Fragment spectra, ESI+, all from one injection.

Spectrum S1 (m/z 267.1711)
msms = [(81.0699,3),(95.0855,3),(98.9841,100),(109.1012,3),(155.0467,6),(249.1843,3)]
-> Ion C12H28O4P+, likely [M+H]+ of C12H27O4P; structure open. Class: Organic phosphoric acids and derivatives. Confidence 0.96. Eluted at 19.4 min.
Possible structures for C12H27O4P [M+H]+ (probability): Tributyl phosphate, CCCCOP(=O)(OCCCC)OCCCC 28%; Triisobutyl phosphate, CC(C)COP(=O)(OCC(C)C)OCC(C)C 3%; none of these 69%
Peaks: 155.0467 C4H12O4P+; 98.9841 H4O4P+

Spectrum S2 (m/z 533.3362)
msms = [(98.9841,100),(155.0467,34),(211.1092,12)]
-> Ion formula C24H55O8P2+; adduct and structure open. Class: Organic phosphoric acids and derivatives. Confidence 0.99. Eluted at 19.1 min.
Possible structures for C12H27O4P [2M+H]+ (probability): Tributyl phosphate, CCCCOP(=O)(OCCCC)OCCCC 30%; Triisobutyl phosphate, CC(C)COP(=O)(OCC(C)C)OCC(C)C 9%; none of these 61%
Peaks: 211.1092 C8H20O4P+; 155.0467 C4H12O4P+; 98.9841 H4O4P+

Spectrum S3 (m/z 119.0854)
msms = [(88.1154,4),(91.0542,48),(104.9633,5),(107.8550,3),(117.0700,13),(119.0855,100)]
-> Ion formula C9H11+; adduct and structure open. Confidence 1.00. Eluted at 19.4 min.
Peaks: 119.0855 precursor; 91.0542 C7H7+ (C2H4 lost)

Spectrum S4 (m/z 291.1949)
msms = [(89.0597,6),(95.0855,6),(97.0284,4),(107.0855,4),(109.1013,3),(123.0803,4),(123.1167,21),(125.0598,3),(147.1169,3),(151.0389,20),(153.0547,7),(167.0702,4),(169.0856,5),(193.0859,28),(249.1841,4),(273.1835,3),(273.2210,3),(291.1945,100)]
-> Ion formula C18H27O3+; adduct and structure open. Confidence 0.92. Eluted at 19.6 min.
Peaks: 291.1945 precursor; 273.1835 C18H25O2+ (H2O lost); 249.1841 C16H25O2+ (C2H2O lost); 193.0859 C11H13O3+ (C7H14 lost); 169.0856 C9H13O3+; 167.0702 C9H11O3+; 153.0547 C8H9O3+; 151.0389 C8H7O3+; 147.1169 C11H15+; 125.0598 C7H9O2+; 123.1167 C9H15+; 123.0803 C8H11O+; 109.1013 C8H13+; 107.0855 C8H11+; 97.0284 C5H5O2+; 95.0855 C7H11+

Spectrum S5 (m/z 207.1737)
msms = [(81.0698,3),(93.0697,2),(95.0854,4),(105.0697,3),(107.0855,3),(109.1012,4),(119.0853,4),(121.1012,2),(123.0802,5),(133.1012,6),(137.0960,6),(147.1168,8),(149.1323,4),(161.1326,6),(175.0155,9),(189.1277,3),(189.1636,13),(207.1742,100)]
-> Ion formula C14H23O+; adduct and structure open. Confidence 1.00. Eluted at 19.3 min.
Peaks: 207.1742 precursor; 189.1636 C14H21+ (H2O lost); 161.1326 C12H17+ (C2H6O lost); 149.1323 C11H17+ (C3H6O lost); 147.1168 C11H15+ (C3H8O lost); 137.0960 C9H13O+ (C5H10 lost); 133.1012 C10H13+ (C4H10O lost); 123.0802 C8H11O+ (C6H12 lost); 121.1012 C9H13+ (C5H10O lost); 119.0853 C9H11+ (C5H12O lost); 109.1012 C8H13+ (C6H10O lost); 107.0855 C8H11+; 105.0697 C8H9+; 95.0854 C7H11+; 93.0697 C7H9+; 81.0698 C6H9+

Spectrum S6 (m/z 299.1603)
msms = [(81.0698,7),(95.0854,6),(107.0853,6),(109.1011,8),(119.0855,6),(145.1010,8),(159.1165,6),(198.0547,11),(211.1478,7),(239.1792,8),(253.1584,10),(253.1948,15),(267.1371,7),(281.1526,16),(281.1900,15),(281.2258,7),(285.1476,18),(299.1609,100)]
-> Ion formula C17H24NaO3+; adduct and structure open. Another ion of the same compound would help confirm this. Confidence 0.96. Eluted at 18.8 min.
Peaks: 299.1609 precursor; 285.1476 C16H22NaO3+ (CH2 lost); 281.1526 C17H22NaO2+ (H2O lost); 211.1478 C16H19+ (CH5NaO3 lost); 159.1165 C12H15+; 145.1010 C11H13+; 119.0855 C9H11+; 109.1011 C8H13+; 107.0853 C8H11+; 95.0854 C7H11+; 81.0698 C6H9+

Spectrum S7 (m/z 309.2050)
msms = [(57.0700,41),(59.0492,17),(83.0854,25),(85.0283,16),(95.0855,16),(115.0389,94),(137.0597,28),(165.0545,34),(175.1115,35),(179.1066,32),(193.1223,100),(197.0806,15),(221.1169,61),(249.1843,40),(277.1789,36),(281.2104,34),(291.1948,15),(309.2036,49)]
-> Ion formula C18H29O4+; adduct and structure open. Confidence 1.00. Eluted at 19.0 min.
Peaks: 309.2036 precursor; 291.1948 C18H27O3+ (H2O lost); 281.2104 C17H29O3+ (CO lost); 277.1789 C17H25O3+ (CH4O lost); 249.1843 C16H25O2+ (C2H4O2 lost); 221.1169 C13H17O3+ (C5H12O lost); 197.0806 C10H13O4+; 193.1223 C12H17O2+; 179.1066 C11H15O2+; 175.1115 C12H15O+; 165.0545 C9H9O3+; 137.0597 C8H9O2+; 115.0389 C5H7O3+; 95.0855 C7H11+; 85.0283 C4H5O2+; 83.0854 C6H11+; 59.0492 C3H7O+; 57.0700 C4H9+

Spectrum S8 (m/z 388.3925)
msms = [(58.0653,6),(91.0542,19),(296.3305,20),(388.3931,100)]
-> [M]+ of C27H50N: N-Benzyldimethylstearyl ammonium, CCCCCCCCCCCCCCCCCC[N+](C)(C)Cc1ccccc1, or an isomer much like it. Class: Benzene and substituted derivatives. Confidence 0.97. Eluted at 19.6 min.
Possible structures for C27H50N [M]+ (probability): N-Benzyldimethylstearyl ammonium, CCCCCCCCCCCCCCCCCC[N+](C)(C)Cc1ccccc1 97%; none of these 3%
Peaks: 388.3931 precursor; 296.3305 C20H42N+ (C7H8 lost); 91.0542 C7H7+; 58.0653 C3H8N+

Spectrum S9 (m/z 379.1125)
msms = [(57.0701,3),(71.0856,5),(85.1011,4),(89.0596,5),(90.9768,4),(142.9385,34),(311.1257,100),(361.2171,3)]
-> No confident match or formula. Eluted at 19.4 min.

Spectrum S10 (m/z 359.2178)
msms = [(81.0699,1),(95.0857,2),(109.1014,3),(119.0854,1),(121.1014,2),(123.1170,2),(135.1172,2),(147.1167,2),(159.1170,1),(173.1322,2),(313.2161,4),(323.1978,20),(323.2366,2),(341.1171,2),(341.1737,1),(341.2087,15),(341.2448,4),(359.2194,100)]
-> Ion C20H32NaO4+, likely [M+Na]+ of C20H32O4; structure open. Confidence 0.90. Eluted at 19.2 min.
Possible structures for C20H32O4 [M+Na]+ (probability): Prostaglandin A1, CCCCCC(O)C=CC1C=CC(=O)C1CCCCCCC(=O)O 6%; CC1CCC2(C)C(CO)=CCCC2C1(C)CCC(=CC(=O)O)CO 4%; none of these 90%
Peaks: 359.2194 precursor; 341.2087 C20H30NaO3+ (H2O lost); 173.1322 C13H17+; 159.1170 C12H15+; 147.1167 C11H15+; 135.1172 C10H15+; 123.1170 C9H15+; 121.1014 C9H13+; 119.0854 C9H11+; 109.1014 C8H13+; 95.0857 C7H11+; 81.0699 C6H9+

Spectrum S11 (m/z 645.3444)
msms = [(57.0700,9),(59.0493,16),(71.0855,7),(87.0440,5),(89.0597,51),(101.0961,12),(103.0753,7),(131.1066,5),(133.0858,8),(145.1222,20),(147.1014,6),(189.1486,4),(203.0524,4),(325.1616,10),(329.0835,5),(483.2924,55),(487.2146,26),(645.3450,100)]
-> Ion C30H54NaO13+, likely [M+Na]+ of C30H54O13; structure open. Confidence 0.99. Eluted at 19.7 min.
Peaks: 645.3450 precursor; 487.2146 C21H36NaO11+; 483.2924 C24H44NaO8+; 329.0835 C12H18NaO9+; 325.1616 C15H26NaO6+; 203.0524 C6H12NaO6+; 189.1486 C10H21O3+; 147.1014 C7H15O3+; 145.1222 C8H17O2+; 133.0858 C6H13O3+; 131.1066 C7H15O2+; 103.0753 C5H11O2+; 101.0961 C6H13O+; 89.0597 C4H9O2+; 87.0440 C4H7O2+; 71.0855 C5H11+; 59.0493 C3H7O+; 57.0700 C4H9+

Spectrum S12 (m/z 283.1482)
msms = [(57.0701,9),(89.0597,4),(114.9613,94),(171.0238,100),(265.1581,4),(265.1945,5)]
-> Ion C12H28O3PS+, likely [M+H]+ of C12H27O3PS; structure open. Confidence 0.96. Eluted at 19.5 min.
Possible structures for C12H27O3PS [M+H]+ (probability): CCCCOP(=S)(OCCCC)OCCCC 12%; 1-[butoxy(butylsulfanyl)phosphoryl]oxybutane, CCCCOP(=O)(OCCCC)SCCCC 10%; CC(C)COP(=O)(OCC(C)C)SCC(C)C 5%; none of these 73%
Peaks: 171.0238 C4H12O3PS+; 114.9613 H4O3PS+; 57.0701 C4H9+

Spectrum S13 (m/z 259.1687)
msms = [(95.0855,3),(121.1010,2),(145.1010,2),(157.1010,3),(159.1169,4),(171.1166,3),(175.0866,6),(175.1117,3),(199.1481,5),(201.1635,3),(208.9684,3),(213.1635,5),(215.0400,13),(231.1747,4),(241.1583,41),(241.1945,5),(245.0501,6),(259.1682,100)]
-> Ion formula C17H23O2+; adduct and structure open. Confidence 0.96. Eluted at 19.1 min.
Peaks: 259.1682 precursor; 241.1583 C17H21O+ (H2O lost); 231.1747 C16H23O+ (CO lost); 213.1635 C16H21+ (CH2O2 lost); 201.1635 C15H21+ (C2H2O2 lost); 199.1481 C15H19+ (C2H4O2 lost); 175.1117 C12H15O+ (C5H8O lost); 171.1166 C13H15+ (C4H8O2 lost); 159.1169 C12H15+; 157.1010 C12H13+; 145.1010 C11H13+; 121.1010 C9H13+; 95.0855 C7H11+

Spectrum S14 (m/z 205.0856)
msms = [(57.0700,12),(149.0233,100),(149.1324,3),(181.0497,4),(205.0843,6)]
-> Ion formula C12H13O3+; adduct and structure open. Class: Benzene and substituted derivatives. Confidence 1.00. Eluted at 19.3 min.
Peaks: 205.0843 precursor; 149.0233 C8H5O3+ (C4H8 lost); 57.0700 C4H9+

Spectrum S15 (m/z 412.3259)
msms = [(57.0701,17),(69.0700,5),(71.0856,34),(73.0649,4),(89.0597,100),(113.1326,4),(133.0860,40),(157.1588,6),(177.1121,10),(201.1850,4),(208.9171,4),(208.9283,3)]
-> Ion C20H46NO7+, likely [M+NH4]+ of C20H42O7; structure open. Class: Organooxygen compounds. Confidence 0.98. Eluted at 18.9 min.
Possible structures for C20H42O7 [M+NH4]+ (probability): CCCCCCCCOCCOCCOCCOCCOCCOCCO 47%; CCCCC(CC)COCCOCCOCCOCCOCCOCCO 4%; none of these 49%
Peaks: 201.1850 C12H25O2+; 177.1121 C8H17O4+; 157.1588 C10H21O+; 133.0860 C6H13O3+; 113.1326 C8H17+; 89.0597 C4H9O2+; 73.0649 C4H9O+; 71.0856 C5H11+; 69.0700 C5H9+; 57.0701 C4H9+

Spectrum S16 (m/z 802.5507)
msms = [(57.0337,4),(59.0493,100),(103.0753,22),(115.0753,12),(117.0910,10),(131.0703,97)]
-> No annotation. Eluted at 19.1 min.

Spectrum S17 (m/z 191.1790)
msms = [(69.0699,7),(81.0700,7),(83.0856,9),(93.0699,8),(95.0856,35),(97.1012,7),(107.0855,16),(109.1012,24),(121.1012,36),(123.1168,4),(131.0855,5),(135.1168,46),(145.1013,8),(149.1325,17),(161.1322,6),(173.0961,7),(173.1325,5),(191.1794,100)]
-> Ion formula C14H23+; adduct and structure open. Confidence 1.00. Eluted at 19.2 min.
Peaks: 191.1794 precursor; 161.1322 C12H17+ (C2H6 lost); 149.1325 C11H17+ (C3H6 lost); 135.1168 C10H15+ (C4H8 lost); 123.1168 C9H15+ (C5H8 lost); 121.1012 C9H13+ (C5H10 lost); 109.1012 C8H13+ (C6H10 lost); 107.0855 C8H11+ (C6H12 lost); 97.1012 C7H13+ (C7H10 lost); 95.0856 C7H11+ (C7H12 lost); 93.0699 C7H9+ (C7H14 lost); 83.0856 C6H11+; 81.0700 C6H9+; 69.0699 C5H9+

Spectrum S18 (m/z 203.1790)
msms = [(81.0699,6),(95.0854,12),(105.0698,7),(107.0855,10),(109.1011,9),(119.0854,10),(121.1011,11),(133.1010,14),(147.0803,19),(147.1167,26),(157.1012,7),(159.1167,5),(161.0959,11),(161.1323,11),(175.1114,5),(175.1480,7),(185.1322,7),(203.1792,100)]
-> Ion formula C15H23+; adduct and structure open. Confidence 1.00. Eluted at 19.0 min.
Peaks: 203.1792 precursor; 175.1480 C13H19+ (C2H4 lost); 161.1323 C12H17+ (C3H6 lost); 159.1167 C12H15+ (C3H8 lost); 147.1167 C11H15+ (C4H8 lost); 133.1010 C10H13+ (C5H10 lost); 121.1011 C9H13+ (C6H10 lost); 119.0854 C9H11+ (C6H12 lost); 109.1011 C8H13+ (C7H10 lost); 107.0855 C8H11+ (C7H12 lost); 105.0698 C8H9+ (C7H14 lost); 95.0854 C7H11+; 81.0699 C6H9+

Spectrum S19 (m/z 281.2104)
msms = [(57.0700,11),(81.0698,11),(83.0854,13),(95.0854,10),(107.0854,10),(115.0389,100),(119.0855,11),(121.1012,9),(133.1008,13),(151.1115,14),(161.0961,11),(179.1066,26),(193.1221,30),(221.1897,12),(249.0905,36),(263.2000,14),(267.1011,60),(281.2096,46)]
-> Ion formula C17H29O3+; adduct and structure open. Confidence 0.96. Eluted at 19.1 min.
Peaks: 281.2096 precursor; 263.2000 C17H27O2+ (H2O lost); 221.1897 C15H25O+ (C2H4O2 lost); 193.1221 C12H17O2+ (C5H12O lost); 179.1066 C11H15O2+; 151.1115 C10H15O+; 133.1008 C10H13+; 121.1012 C9H13+; 119.0855 C9H11+; 115.0389 C5H7O3+; 107.0854 C8H11+; 95.0854 C7H11+; 83.0854 C6H11+; 81.0698 C6H9+; 57.0700 C4H9+

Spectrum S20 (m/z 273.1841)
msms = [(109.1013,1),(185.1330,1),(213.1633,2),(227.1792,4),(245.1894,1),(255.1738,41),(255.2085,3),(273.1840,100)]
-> Ion formula C18H25O2+; adduct and structure open. Confidence 1.00. Eluted at 19.3 min.
Peaks: 273.1840 precursor; 255.1738 C18H23O+ (H2O lost); 227.1792 C17H23+ (CH2O2 lost); 213.1633 C16H21+ (C2H4O2 lost)

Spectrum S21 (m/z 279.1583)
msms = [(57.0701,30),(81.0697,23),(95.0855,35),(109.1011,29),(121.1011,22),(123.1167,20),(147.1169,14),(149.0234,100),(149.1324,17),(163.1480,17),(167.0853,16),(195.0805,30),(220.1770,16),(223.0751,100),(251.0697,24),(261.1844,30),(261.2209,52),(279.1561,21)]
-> Ion formula C16H23O4+; adduct and structure open. Confidence 0.99. Eluted at 19.5 min.
Possible structures for C16H22O4 [M+H]+ (probability): Octyl hydrogen phthalate, CCCCCCCCOC(=O)c1ccccc1C(=O)O 7%; MEHP, CCCCC(CC)COC(=O)c1ccccc1C(=O)O 7%; Diisobutyl phthalate, CC(C)COC(=O)c1ccccc1C(=O)OCC(C)C 6%; none of these 80%
Peaks: 279.1561 precursor; 195.0805 C14H11O+ (C2H12O3 lost); 167.0853 C13H11+; 163.1480 C12H19+; 149.1324 C11H17+; 149.0234 C8H5O3+; 147.1169 C11H15+; 123.1167 C9H15+; 121.1011 C9H13+; 109.1011 C8H13+; 95.0855 C7H11+; 81.0697 C6H9+; 57.0701 C4H9+

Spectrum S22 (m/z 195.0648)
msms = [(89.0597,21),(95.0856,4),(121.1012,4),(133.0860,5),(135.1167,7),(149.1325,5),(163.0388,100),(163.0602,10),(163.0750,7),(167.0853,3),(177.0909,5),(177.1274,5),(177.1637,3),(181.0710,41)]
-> Ion C10H11O4+, likely [M+H]+ of C10H10O4; structure open. Class: Benzene and substituted derivatives. Confidence 0.97. Eluted at 19.3 min.
Possible structures for C10H10O4 [M+H]+ (probability): Dimethyl phthalate, COC(=O)c1ccccc1C(=O)OC 30%; none of these 70%
Peaks: 163.0388 C9H7O3+ (CH4O lost)

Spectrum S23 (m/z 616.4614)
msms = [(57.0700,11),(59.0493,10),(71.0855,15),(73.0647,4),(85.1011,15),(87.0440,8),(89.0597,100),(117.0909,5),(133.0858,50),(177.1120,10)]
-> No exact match. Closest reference: Polidocanol, CCCCCCCCCCCCOCCOCCOCCOCCOCCOCCOCCOCCOCCO ([M+NH4]+ 600.4681), shifted by +15.9949 (+O). Formula C30H62O11, [M+NH4]+. Suggests an extra oxygen (hydroxylated or oxidized form). The scaffold is a hypothesis. Eluted at 19.7 min.
Peaks: 177.1120 C8H17O4+; 133.0858 C6H13O3+; 117.0909 C6H13O2+; 89.0597 C4H9O2+; 87.0440 C4H7O2+; 85.1011 C6H13+; 73.0647 C4H9O+; 71.0855 C5H11+; 59.0493 C3H7O+; 57.0700 C4H9+

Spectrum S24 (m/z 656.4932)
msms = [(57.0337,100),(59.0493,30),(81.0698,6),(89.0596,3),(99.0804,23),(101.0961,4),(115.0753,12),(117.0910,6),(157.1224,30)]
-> Ion C33H70NO11+, likely [M+NH4]+ of C33H66O11; structure open. Confidence 0.96. Eluted at 19.6 min.
Possible structures for C33H66O11 [M+NH4]+ (probability): C=CCOCC(C)OCC(C)OCC(C)OCC(C)OCC(C)OCC(C)OCC(C)OCC(C)OCC(C)OCC(C)O (in silico) 10%; C=CCOC(C)COC(C)COC(C)COC(C)COC(C)COC(C)COC(C)COC(C)COC(C)COC(C)CO (in silico) 8%; CCC(C)(C)C(=O)OCC(C)OCC(C)OCC(C)OCC(C)OCC(C)OCC(C)OCC(C)OCC(C)OCC(C)O 3%; C=CCOCCCOCCCOCCCOCCCOCCCOCCCOCCCOCCCOCCCOCC(C)O 3%; none of these 76%
Peaks: 157.1224 C9H17O2+; 117.0910 C6H13O2+; 115.0753 C6H11O2+; 101.0961 C6H13O+; 99.0804 C6H11O+; 81.0698 C6H9+; 59.0493 C3H7O+; 57.0337 C3H5O+

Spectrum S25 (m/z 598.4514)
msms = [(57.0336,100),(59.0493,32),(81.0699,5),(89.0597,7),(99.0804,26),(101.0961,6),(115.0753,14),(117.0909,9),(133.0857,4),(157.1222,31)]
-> Ion C30H64NO10+, likely [M+NH4]+ of C30H60O10; structure open. Confidence 0.95. Eluted at 19.2 min.
Possible structures for C30H60O10 [M+NH4]+ (probability): C=CCOCC(C)OCC(C)OCC(C)OCC(C)OCC(C)OCC(C)OCC(C)OCC(C)OCC(C)O (in silico) 18%; C=CCOC(C)COC(C)COC(C)COC(C)COC(C)COC(C)COC(C)COC(C)COC(C)CO (in silico) 5%; none of these 77%
Peaks: 157.1222 C9H17O2+; 117.0909 C6H13O2+; 115.0753 C6H11O2+; 101.0961 C6H13O+; 99.0804 C6H11O+; 89.0597 C4H9O2+; 81.0699 C6H9+; 59.0493 C3H7O+; 57.0336 C3H5O+

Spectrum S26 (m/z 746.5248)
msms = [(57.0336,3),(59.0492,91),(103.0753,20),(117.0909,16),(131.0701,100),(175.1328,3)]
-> Ion C36H76NO14+, likely [M+NH4]+ of C36H72O14; structure open. Class: Organooxygen compounds. Confidence 0.94. Eluted at 19.0 min.
Possible structures for C36H72O14 [M+NH4]+ (probability): CC(O)COC(C)COC(C)COC(C)COC(C)COC(C)COC(C)COC(C)COC(C)COC(C)COC(C)COCCC(=O)O 16%; none of these 84%
Peaks: 131.0701 C6H11O3+; 117.0909 C6H13O2+; 103.0753 C5H11O2+; 59.0492 C3H7O+

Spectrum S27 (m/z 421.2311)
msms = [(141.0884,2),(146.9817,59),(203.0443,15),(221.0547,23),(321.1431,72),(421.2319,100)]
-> Ion C18H39NaO7P+, likely [M+Na]+ of C18H39O7P; structure open. Confidence 1.00. Eluted at 19.3 min.
Possible structures for C18H39O7P [M+Na]+ (probability): Tri(butoxyethyl)phosphate, CCCCOCCOP(=O)(OCCOCCCC)OCCOCCCC 17%; none of these 83%
Peaks: 421.2319 precursor; 321.1431 C12H27NaO6P+; 221.0547 C6H15NaO5P+; 203.0443 C6H13NaO4P+; 146.9817 C2H5NaO4P+

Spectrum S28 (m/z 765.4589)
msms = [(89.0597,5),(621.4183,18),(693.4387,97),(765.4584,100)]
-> Not annotated. Eluted at 18.8 min.

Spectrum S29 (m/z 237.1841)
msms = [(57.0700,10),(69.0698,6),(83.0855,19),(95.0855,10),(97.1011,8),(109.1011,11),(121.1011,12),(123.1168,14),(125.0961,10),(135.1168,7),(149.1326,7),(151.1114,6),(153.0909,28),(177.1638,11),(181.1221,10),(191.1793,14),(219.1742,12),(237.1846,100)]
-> Ion formula C15H25O2+; adduct and structure open. Confidence 1.00. Eluted at 19.3 min.
Peaks: 237.1846 precursor; 219.1742 C15H23O+ (H2O lost); 191.1793 C14H23+ (CH2O2 lost); 181.1221 C11H17O2+ (C4H8 lost); 177.1638 C13H21+ (C2H4O2 lost); 153.0909 C9H13O2+ (C6H12 lost); 151.1114 C10H15O+ (C5H10O lost); 149.1326 C11H17+ (C4H8O2 lost); 135.1168 C10H15+; 125.0961 C8H13O+; 123.1168 C9H15+; 121.1011 C9H13+; 109.1011 C8H13+; 97.1011 C7H13+; 95.0855 C7H11+; 83.0855 C6H11+; 69.0698 C5H9+; 57.0700 C4H9+

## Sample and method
Mass spectrometer: Q Exactive HF
Preparation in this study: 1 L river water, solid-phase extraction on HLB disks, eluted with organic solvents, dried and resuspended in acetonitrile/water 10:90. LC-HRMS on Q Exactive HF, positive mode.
Setting: river, Luxembourg monitoring
Method: LC-HRMS Q Exactive HF, positive mode
Extract: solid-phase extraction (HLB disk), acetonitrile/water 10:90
Material: river surface water
Title: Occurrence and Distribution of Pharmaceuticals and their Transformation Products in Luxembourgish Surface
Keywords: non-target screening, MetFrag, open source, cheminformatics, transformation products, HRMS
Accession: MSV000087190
